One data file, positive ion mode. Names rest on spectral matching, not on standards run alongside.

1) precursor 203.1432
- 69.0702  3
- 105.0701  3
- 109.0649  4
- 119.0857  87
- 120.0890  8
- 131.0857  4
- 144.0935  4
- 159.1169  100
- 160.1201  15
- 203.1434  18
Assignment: Composition C14H19O+; not identified further. Estimated probability 0.99. Observed at 2.8 min.
Peaks:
  109.0649 C7H9O+
  119.0857 C9H11+
  159.1169 C12H15+
  203.1434 C14H19O+ precursor

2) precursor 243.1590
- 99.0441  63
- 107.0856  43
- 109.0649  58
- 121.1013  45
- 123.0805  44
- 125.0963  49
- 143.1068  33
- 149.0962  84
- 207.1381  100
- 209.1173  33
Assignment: The ion is best explained as C13H23O4+. Observed at 2.5 min.
Peaks:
  99.0441 C5H7O2+
  107.0856 C8H11+
  109.0649 C7H9O+
  121.1013 C9H13+
  123.0805 C8H11O+
  125.0963 C8H13O+
  143.1068 C8H15O2+
  149.0962 C10H13O+
  207.1381 C13H19O2+
  209.1173 C12H17O3+

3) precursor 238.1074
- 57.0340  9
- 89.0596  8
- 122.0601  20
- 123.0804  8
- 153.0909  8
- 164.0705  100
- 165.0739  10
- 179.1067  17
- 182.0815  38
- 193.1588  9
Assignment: Ion C12H16NO4+, likely [M+H]+ of C12H15NO4; structure open. Estimated probability 0.97. Observed at 2.8 min.
Possible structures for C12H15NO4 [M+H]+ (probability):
  CCC(=O)Nc1cc(CCC(=O)O)ccc1O (in silico), p=0.12
  other, p=0.88
Peaks:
  57.0340 C3H5O+
  89.0596 C4H9O2+
  122.0601 C7H8NO+
  123.0804 C8H11O+
  153.0909 C9H13O2+
  164.0705 C9H10NO2+
  179.1067 C11H15O2+
  182.0815 C9H12NO3+

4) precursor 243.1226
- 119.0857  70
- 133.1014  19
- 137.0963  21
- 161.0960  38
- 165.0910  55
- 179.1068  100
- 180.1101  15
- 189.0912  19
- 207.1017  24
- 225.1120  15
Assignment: Composition C12H19O5+; not identified further. Estimated probability 1.00. Observed at 2.7 min.
Peaks:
  119.0857 C9H11+
  133.1014 C10H13+
  137.0963 C9H13O+
  161.0960 C11H13O+
  165.0910 C10H13O2+
  179.1068 C11H15O2+
  189.0912 C12H13O2+
  207.1017 C12H15O3+
  225.1120 C12H17O4+

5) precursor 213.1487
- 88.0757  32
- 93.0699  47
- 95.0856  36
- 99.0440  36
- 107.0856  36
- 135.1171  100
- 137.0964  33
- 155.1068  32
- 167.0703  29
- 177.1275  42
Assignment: Ion C12H21O3+, likely [M+H]+ of C12H20O3; structure open. Estimated probability 0.98. Observed at 2.6 min.
Peaks:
  93.0699 C7H9+
  95.0856 C7H11+
  99.0440 C5H7O2+
  107.0856 C8H11+
  135.1171 C10H15+
  137.0964 C9H13O+
  155.1068 C9H15O2+
  177.1275 C12H17O+

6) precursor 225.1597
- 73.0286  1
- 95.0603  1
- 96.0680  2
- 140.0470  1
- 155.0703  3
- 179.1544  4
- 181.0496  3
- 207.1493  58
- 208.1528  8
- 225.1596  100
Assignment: Ion C12H21N2O2+, likely [M+H]+ of C12H20N2O2; structure open. Estimated probability 0.97. Observed at 2.4 min.
Possible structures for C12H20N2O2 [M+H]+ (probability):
  8-(1-methylimidazol-2-yl)octanoic acid, Cn1ccnc1CCCCCCCC(=O)O, p=0.16
  other, p=0.84
Peaks:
  179.1544 C11H19N2+
  207.1493 C12H19N2O+
  225.1596 C12H21N2O2+ precursor

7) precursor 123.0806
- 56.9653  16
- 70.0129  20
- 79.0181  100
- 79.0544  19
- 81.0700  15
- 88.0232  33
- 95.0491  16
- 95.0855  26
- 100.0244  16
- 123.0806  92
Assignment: Ion C8H11O+, likely [M+H]+ of C8H10O; structure open. Estimated probability 0.95. Observed at 2.3 min.
Peaks:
  79.0181 C5H3O+
  79.0544 C6H7+
  81.0700 C6H9+
  95.0491 C6H7O+
  95.0855 C7H11+
  123.0806 C8H11O+ precursor

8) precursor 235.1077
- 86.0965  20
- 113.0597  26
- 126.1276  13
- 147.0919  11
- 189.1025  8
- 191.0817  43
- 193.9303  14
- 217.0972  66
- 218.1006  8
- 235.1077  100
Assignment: Composition C12H15N2O3+; not identified further. Estimated probability 0.99. Observed at 2.8 min.
Possible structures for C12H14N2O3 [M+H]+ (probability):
  4-(2-hydroxyethyl)-6,7-dimethyl-1H-quinoxaline-2,3-dione, Cc1cc2[nH]c(=O)c(=O)n(CCO)c2cc1C, p=0.14
  other, p=0.86
Peaks:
  113.0597 C6H9O2+
  147.0919 C9H11N2+
  189.1025 C11H13N2O+
  191.0817 C10H11N2O2+
  217.0972 C12H13N2O2+
  235.1077 C12H15N2O3+ precursor

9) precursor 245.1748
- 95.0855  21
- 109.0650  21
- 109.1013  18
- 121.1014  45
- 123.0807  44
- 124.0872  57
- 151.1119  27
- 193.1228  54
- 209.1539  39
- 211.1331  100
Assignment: Ion C13H25O4+, likely [M+H]+ of C13H24O4; structure open. Estimated probability 0.92. Observed at 2.7 min.
Peaks:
  95.0855 C7H11+
  109.0650 C7H9O+
  109.1013 C8H13+
  121.1014 C9H13+
  123.0807 C8H11O+
  151.1119 C10H15O+
  193.1228 C12H17O2+
  209.1539 C13H21O2+
  211.1331 C12H19O3+

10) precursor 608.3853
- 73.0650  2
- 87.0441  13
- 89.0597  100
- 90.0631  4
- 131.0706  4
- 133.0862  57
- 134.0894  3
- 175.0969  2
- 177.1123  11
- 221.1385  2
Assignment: Tentative: HO-PEG13-OH (C26H54O14, [M+NH4]+), O(CCOCCOCCOCCO)CCOCCOCCOCCOCCOCCOCCOCCOCCO, or a close isomer. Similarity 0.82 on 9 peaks. Observed at 2.8 min.
Peaks:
  73.0650 C4H9O+
  87.0441 C4H7O2+
  89.0597 C4H9O2+
  133.0862 C6H13O3+
  177.1123 C8H17O4+
  221.1385 C10H21O5+

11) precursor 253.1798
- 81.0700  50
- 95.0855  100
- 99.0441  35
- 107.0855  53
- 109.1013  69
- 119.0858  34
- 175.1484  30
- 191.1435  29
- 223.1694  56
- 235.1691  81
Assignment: Ion C15H25O3+, likely [M+H]+ of C15H24O3; structure open. Estimated probability 0.86. Observed at 2.5 min.
Peaks:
  81.0700 C6H9+
  95.0855 C7H11+
  99.0441 C5H7O2+
  107.0855 C8H11+
  109.1013 C8H13+
  119.0858 C9H11+
  175.1484 C13H19+
  191.1435 C13H19O+
  223.1694 C14H23O2+
  235.1691 C15H23O2+

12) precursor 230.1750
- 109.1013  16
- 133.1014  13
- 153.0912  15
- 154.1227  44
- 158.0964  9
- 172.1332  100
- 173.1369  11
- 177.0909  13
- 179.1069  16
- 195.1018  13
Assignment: Ion C12H24NO3+, likely [M+H]+ of C12H23NO3; structure open. Estimated probability 0.94. Observed at 2.4 min.
Peaks:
  109.1013 C8H13+
  133.1014 C10H13+
  153.0912 C9H13O2+
  154.1227 C9H16NO+
  172.1332 C9H18NO2+

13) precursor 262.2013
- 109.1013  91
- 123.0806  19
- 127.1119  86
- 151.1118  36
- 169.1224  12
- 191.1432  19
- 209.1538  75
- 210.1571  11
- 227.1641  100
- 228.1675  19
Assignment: Ion C13H28NO4+, likely [M+NH4]+ of C13H24O4; structure open. Estimated probability 0.99. Observed at 2.8 min.
Possible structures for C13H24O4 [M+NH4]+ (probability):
  CC(=O)CCC(O)C1(C)CCC(C(C)(C)O)O1, p=0.11
  other, p=0.89
Peaks:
  109.1013 C8H13+
  123.0806 C8H11O+
  127.1119 C8H15O+
  151.1118 C10H15O+
  169.1224 C10H17O2+
  191.1432 C13H19O+
  209.1538 C13H21O2+
  227.1641 C13H23O3+

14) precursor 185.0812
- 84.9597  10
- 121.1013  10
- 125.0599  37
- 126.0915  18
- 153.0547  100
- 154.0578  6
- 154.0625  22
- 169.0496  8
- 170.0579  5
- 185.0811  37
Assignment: Ion C9H13O4+, likely [M+H]+ of C9H12O4; structure open. Estimated probability 0.99. Observed at 2.6 min.
Possible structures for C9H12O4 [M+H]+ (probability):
  2,4,5-trimethoxyphenol, COc1cc(OC)c(OC)cc1O, p=0.20
  3,4,5-Trimethoxyphenol, COc1cc(O)cc(OC)c1OC, p=0.08
  other, p=0.72
Peaks:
  125.0599 C7H9O2+
  153.0547 C8H9O3+
  154.0625 C8H10O3+•
  169.0496 C8H9O4+
  185.0811 C9H13O4+ precursor

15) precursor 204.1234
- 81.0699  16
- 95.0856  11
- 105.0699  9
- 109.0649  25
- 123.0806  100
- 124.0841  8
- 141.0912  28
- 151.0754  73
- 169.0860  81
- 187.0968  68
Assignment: Ion C9H18NO4+, likely [M+NH4]+ of C9H14O4; structure open. Estimated probability 0.98. Observed at 2.3 min.
Peaks:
  81.0699 C6H9+
  95.0856 C7H11+
  105.0699 C8H9+
  109.0649 C7H9O+
  123.0806 C8H11O+
  141.0912 C8H13O2+
  151.0754 C9H11O2+
  169.0860 C9H13O3+
  187.0968 C9H15O4+

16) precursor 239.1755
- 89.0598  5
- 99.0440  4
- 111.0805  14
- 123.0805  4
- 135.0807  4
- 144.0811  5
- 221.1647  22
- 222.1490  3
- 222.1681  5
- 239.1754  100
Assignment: Ion C13H23N2O2+, likely [M+H]+ of C13H22N2O2; structure open. Estimated probability 0.72. Observed at 2.5 min.
Peaks:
  99.0440 C5H7O2+
  111.0805 C7H11O+
  123.0805 C8H11O+
  135.0807 C9H11O+
  144.0811 C10H10N+
  221.1647 C13H21N2O+
  222.1490 C13H20NO2+
  239.1754 C13H23N2O2+ precursor

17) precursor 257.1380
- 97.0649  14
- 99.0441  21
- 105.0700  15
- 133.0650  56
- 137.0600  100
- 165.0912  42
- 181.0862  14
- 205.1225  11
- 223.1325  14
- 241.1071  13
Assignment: Composition C13H21O5+; not identified further. Estimated probability 0.99. Observed at 2.4 min.
Peaks:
  97.0649 C6H9O+
  99.0441 C5H7O2+
  105.0700 C8H9+
  133.0650 C9H9O+
  137.0600 C8H9O2+
  165.0912 C10H13O2+
  181.0862 C10H13O3+
  241.1071 C12H17O5+

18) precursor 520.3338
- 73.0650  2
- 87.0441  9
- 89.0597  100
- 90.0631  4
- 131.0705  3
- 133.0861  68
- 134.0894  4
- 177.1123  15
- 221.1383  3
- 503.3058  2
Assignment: Level 2: undecaethylene glycol | C22H46O12 | [M+NH4]+ | OCCOCCOCCOCCOCCOCCOCCOCCOCCOCCOCCO. (Organooxygen compounds). Observed at 2.7 min.
Peaks:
  73.0650 C4H9O+
  87.0441 C4H7O2+
  89.0597 C4H9O2+
  131.0705 C6H11O3+
  133.0861 C6H13O3+
  177.1123 C8H17O4+
  221.1383 C10H21O5+
  503.3058 C22H47O12+

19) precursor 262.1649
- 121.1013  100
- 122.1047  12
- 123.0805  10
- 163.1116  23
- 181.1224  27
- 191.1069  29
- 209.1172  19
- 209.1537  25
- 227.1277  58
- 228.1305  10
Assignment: Ion C12H24NO5+, likely [M+NH4]+ of C12H20O5; structure open. Estimated probability 0.99. Observed at 2.6 min.
Peaks:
  121.1013 C9H13+
  123.0805 C8H11O+
  163.1116 C11H15O+
  181.1224 C11H17O2+
  191.1069 C12H15O2+
  209.1172 C12H17O3+
  227.1277 C12H19O4+

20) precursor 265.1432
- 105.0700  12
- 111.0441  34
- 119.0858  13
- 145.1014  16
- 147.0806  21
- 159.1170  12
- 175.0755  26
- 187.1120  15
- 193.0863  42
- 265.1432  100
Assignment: Composition C15H21O4+; not identified further. Estimated probability 1.00. Observed at 2.5 min.
Peaks:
  105.0700 C8H9+
  111.0441 C6H7O2+
  119.0858 C9H11+
  145.1014 C11H13+
  147.0806 C10H11O+
  159.1170 C12H15+
  175.0755 C11H11O2+
  187.1120 C13H15O+
  193.0863 C11H13O3+
  265.1432 C15H21O4+ precursor

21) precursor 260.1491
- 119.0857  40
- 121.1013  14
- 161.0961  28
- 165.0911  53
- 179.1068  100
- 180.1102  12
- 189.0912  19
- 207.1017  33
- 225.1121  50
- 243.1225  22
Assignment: Composition C12H22NO5+; not identified further. Estimated probability 1.00. Observed at 2.7 min.
Peaks:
  119.0857 C9H11+
  121.1013 C9H13+
  161.0961 C11H13O+
  165.0911 C10H13O2+
  179.1068 C11H15O2+
  189.0912 C12H13O2+
  207.1017 C12H15O3+
  225.1121 C12H17O4+
  243.1225 C12H19O5+

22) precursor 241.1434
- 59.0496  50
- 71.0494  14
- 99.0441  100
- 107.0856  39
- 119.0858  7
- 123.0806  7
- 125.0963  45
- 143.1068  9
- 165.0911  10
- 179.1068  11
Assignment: Composition C13H21O4+; not identified further. Estimated probability 0.99. Observed at 2.7 min.
Peaks:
  59.0496 C3H7O+
  71.0494 C4H7O+
  99.0441 C5H7O2+
  107.0856 C8H11+
  119.0858 C9H11+
  123.0806 C8H11O+
  125.0963 C8H13O+
  143.1068 C8H15O2+
  165.0911 C10H13O2+
  179.1068 C11H15O2+

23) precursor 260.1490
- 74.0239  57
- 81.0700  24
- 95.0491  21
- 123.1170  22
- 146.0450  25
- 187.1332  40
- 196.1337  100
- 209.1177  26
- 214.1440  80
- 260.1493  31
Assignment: Ion C12H22NO5+, likely [M+H]+ of C12H21NO5; structure open. Estimated probability 0.96. Observed at 2.2 min.
Possible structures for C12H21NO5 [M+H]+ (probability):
  NC(CC(=O)CCCCCCCC(=O)O)C(=O)O (in silico), p=0.13
  other, p=0.87
Peaks:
  74.0239 C2H4NO2+
  81.0700 C6H9+
  95.0491 C6H7O+
  123.1170 C9H15+
  146.0450 C5H8NO4+
  187.1332 C10H19O3+
  196.1337 C11H18NO2+
  214.1440 C11H20NO3+
  260.1493 C12H22NO5+ precursor

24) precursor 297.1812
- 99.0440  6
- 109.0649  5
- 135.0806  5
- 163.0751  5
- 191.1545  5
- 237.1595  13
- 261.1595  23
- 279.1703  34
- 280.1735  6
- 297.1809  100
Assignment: Composition C15H25N2O4+; not identified further. Another ion of the same compound would help confirm this. Estimated probability 0.92. Observed at 2.5 min.
Peaks:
  99.0440 C5H7O2+
  109.0649 C7H9O+
  135.0806 C9H11O+
  163.0751 C10H11O2+
  191.1545 C12H19N2+
  237.1595 C13H21N2O2+
  261.1595 C15H21N2O2+
  279.1703 C15H23N2O3+
  297.1809 C15H25N2O4+ precursor

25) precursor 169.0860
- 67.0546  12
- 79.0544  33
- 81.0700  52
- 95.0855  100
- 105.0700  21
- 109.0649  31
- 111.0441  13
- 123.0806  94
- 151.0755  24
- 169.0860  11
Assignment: Composition C9H13O3+; not identified further. Estimated probability 1.00. Observed at 2.4 min.
Peaks:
  67.0546 C5H7+
  79.0544 C6H7+
  81.0700 C6H9+
  95.0855 C7H11+
  105.0700 C8H9+
  109.0649 C7H9O+
  111.0441 C6H7O2+
  123.0806 C8H11O+
  151.0755 C9H11O2+
  169.0860 C9H13O3+ precursor

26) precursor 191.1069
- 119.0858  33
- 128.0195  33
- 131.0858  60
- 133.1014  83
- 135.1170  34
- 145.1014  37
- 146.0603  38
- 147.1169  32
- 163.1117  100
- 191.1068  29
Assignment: Composition C12H15O2+; not identified further. Estimated probability 1.00. Observed at 2.6 min.
Peaks:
  119.0858 C9H11+
  131.0858 C10H11+
  133.1014 C10H13+
  135.1170 C10H15+
  145.1014 C11H13+
  147.1169 C11H15+
  163.1117 C11H15O+
  191.1068 C12H15O2+ precursor

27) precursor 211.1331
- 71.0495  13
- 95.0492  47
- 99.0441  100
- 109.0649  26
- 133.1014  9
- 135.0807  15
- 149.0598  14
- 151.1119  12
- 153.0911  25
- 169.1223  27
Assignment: Composition C12H19O3+; not identified further. Estimated probability 1.00. Observed at 2.3 min.
Peaks:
  71.0495 C4H7O+
  95.0492 C6H7O+
  99.0441 C5H7O2+
  109.0649 C7H9O+
  133.1014 C10H13+
  135.0807 C9H11O+
  149.0598 C9H9O2+
  151.1119 C10H15O+
  153.0911 C9H13O2+
  169.1223 C10H17O2+

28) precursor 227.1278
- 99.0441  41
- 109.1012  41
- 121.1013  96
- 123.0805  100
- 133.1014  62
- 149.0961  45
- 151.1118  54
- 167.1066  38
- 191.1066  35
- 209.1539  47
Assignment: Composition C12H19O4+; not identified further. Estimated probability 1.00. Observed at 2.6 min.
Peaks:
  99.0441 C5H7O2+
  109.1012 C8H13+
  121.1013 C9H13+
  123.0805 C8H11O+
  133.1014 C10H13+
  149.0961 C10H13O+
  151.1118 C10H15O+
  167.1066 C10H15O2+
  191.1066 C12H15O2+

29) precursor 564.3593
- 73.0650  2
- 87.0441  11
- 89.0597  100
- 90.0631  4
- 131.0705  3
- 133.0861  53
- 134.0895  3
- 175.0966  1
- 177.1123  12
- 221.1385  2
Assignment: Neutral formula C24H50O13 ([M+NH4]+); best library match dodecaethylene glycol, SMILES OCCOCCOCCOCCOCCOCCOCCOCCOCCOCCOCCOCCO. (Organic oxygen compounds / Organooxygen compounds). Observed at 2.7 min.
Peaks:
  73.0650 C4H9O+
  87.0441 C4H7O2+
  89.0597 C4H9O2+
  131.0705 C6H11O3+
  133.0861 C6H13O3+
  175.0966 C8H15O4+
  177.1123 C8H17O4+
  221.1385 C10H21O5+

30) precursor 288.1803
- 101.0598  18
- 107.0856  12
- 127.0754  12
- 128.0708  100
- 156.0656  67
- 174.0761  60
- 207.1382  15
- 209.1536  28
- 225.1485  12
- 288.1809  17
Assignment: Composition C14H26NO5+; not identified further. Estimated probability 0.93. Observed at 2.7 min.
Peaks:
  101.0598 C5H9O2+
  107.0856 C8H11+
  127.0754 C7H11O2+
  156.0656 C7H10NO3+
  174.0761 C7H12NO4+
  207.1382 C13H19O2+
  209.1536 C13H21O2+
  225.1485 C13H21O3+
  288.1809 C14H26NO5+ precursor

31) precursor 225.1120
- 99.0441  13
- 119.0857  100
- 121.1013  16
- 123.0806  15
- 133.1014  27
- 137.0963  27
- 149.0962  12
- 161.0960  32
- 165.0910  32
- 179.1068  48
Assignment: Composition C12H17O4+; not identified further. Estimated probability 1.00. Observed at 2.7 min.
Peaks:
  99.0441 C5H7O2+
  119.0857 C9H11+
  121.1013 C9H13+
  123.0806 C8H11O+
  133.1014 C10H13+
  137.0963 C9H13O+
  149.0962 C10H13O+
  161.0960 C11H13O+
  165.0910 C10H13O2+
  179.1068 C11H15O2+

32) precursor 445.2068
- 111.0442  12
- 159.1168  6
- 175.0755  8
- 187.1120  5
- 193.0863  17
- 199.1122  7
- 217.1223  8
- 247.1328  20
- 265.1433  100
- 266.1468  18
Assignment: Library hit: CC(C=CC1(O)C2(C)COC1(C)CC(OC1OC(CO)C(O)C(O)C1O)C2)=CC(=O)O; C21H32O10; [M+H]+. A positional isomer or stereoisomer could give the same spectrum. Compound class: Prenol lipids. Observed at 2.5 min.
Peaks:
  111.0442 C6H7O2+
  159.1168 C12H15+
  175.0755 C11H11O2+
  187.1120 C13H15O+
  193.0863 C11H13O3+
  199.1122 C14H15O+
  217.1223 C14H17O2+
  247.1328 C15H19O3+
  265.1433 C15H21O4+

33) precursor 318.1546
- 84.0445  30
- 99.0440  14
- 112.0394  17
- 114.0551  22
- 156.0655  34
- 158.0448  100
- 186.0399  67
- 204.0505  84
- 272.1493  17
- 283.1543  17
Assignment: Composition C14H24NO7+; not identified further. Estimated probability 0.97. Observed at 2.4 min.
Peaks:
  84.0445 C4H6NO+
  99.0440 C5H7O2+
  112.0394 C5H6NO2+
  114.0551 C5H8NO2+
  156.0655 C7H10NO3+
  158.0448 C6H8NO4+
  186.0399 C7H8NO5+
  204.0505 C7H10NO6+
  272.1493 C13H22NO5+

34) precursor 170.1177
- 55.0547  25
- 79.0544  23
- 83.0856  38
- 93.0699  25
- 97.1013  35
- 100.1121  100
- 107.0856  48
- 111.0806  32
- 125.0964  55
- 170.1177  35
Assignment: Composition C9H16NO2+; not identified further. Estimated probability 1.00. Observed at 2.5 min.
Peaks:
  55.0547 C4H7+
  79.0544 C6H7+
  83.0856 C6H11+
  93.0699 C7H9+
  97.1013 C7H13+
  100.1121 C6H14N+
  107.0856 C8H11+
  111.0806 C7H11O+
  125.0964 C8H13O+
  170.1177 C9H16NO2+ precursor

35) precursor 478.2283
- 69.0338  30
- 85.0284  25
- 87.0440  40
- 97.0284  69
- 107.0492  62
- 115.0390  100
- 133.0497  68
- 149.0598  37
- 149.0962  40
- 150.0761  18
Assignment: Composition C21H36NO11+; not identified further. Likely class: Fatty Acyls. Estimated probability 1.00. Observed at 2.6 min.
Peaks:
  69.0338 C4H5O+
  85.0284 C4H5O2+
  87.0440 C4H7O2+
  97.0284 C5H5O2+
  107.0492 C7H7O+
  115.0390 C5H7O3+
  133.0497 C5H9O4+
  149.0598 C9H9O2+
  149.0962 C10H13O+
  150.0761 C5H12NO4+

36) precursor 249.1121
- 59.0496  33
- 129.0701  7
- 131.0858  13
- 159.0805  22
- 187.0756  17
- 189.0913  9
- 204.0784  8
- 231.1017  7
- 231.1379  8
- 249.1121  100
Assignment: Composition C14H17O4+; not identified further. Estimated probability 1.00. Observed at 2.8 min.
Peaks:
  59.0496 C3H7O+
  129.0701 C10H9+
  131.0858 C10H11+
  159.0805 C11H11O+
  187.0756 C12H11O2+
  189.0913 C12H13O2+
  204.0784 C12H12O3+•
  231.1017 C14H15O3+
  249.1121 C14H17O4+ precursor

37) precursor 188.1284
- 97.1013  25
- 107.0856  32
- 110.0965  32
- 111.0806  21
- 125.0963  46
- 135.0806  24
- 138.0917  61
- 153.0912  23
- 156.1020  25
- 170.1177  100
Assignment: Ion C9H18NO3+, likely [M+H]+ of C9H17NO3; structure open. Estimated probability 0.84. Observed at 2.5 min.
Possible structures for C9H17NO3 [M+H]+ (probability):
  9-amino-9-oxononanoic acid, NC(=O)CCCCCCCC(=O)O, p=0.41
  other, p=0.59
Peaks:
  97.1013 C7H13+
  107.0856 C8H11+
  110.0965 C7H12N+
  111.0806 C7H11O+
  125.0963 C8H13O+
  135.0806 C9H11O+
  138.0917 C8H12NO+
  153.0912 C9H13O2+
  156.1020 C8H14NO2+
  170.1177 C9H16NO2+

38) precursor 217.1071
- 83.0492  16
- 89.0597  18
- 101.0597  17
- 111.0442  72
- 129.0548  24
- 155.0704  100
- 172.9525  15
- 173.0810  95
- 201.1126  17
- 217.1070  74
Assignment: Composition C10H17O5+; not identified further. Estimated probability 0.99. Observed at 2.7 min.
Peaks:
  83.0492 C5H7O+
  89.0597 C4H9O2+
  101.0597 C5H9O2+
  111.0442 C6H7O2+
  129.0548 C6H9O3+
  155.0704 C8H11O3+
  173.0810 C8H13O4+
  217.1070 C10H17O5+ precursor

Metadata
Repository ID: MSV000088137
